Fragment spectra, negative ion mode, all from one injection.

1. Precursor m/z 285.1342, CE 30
59.014 100 C2H3O2-
121.030 95 C7H5O2-
87.009 67 C3H3O3-
The ion is C14H21O6-. It comes off at 5.2 min.

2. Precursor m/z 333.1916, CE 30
59.014 100 C2H3O2-
87.009 48 C3H3O3-
113.061 41 C6H9O2-
86.024 20
206.983 20
207.256 19
270.748 17
276.048 16
The ion is C16H29O7-. This ion alone may not settle the call. It comes off at 5.2 min.

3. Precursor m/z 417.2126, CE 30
59.014 100 C2H3O2-
91.940 6
412.777 6
87.009 5 C3H3O3-
97.066 5 C6H9O-
356.138 5
The ion is C20H33O9-. It comes off at 5.2 min.

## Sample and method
Species: Caenorhabditis elegans
MS platform: Thermo Orbitrap ID-X Tribrid
Study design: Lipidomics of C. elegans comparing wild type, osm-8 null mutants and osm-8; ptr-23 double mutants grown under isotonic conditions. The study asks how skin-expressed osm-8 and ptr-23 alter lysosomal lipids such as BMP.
Run details: time: day 1 adult; medium: NGM plates with OP50, 51 mM NaCl; material: whole worms (day 1 adults); method: negative mode lipidomics, C18; genotype: osm-8(dr170) mutant
Title: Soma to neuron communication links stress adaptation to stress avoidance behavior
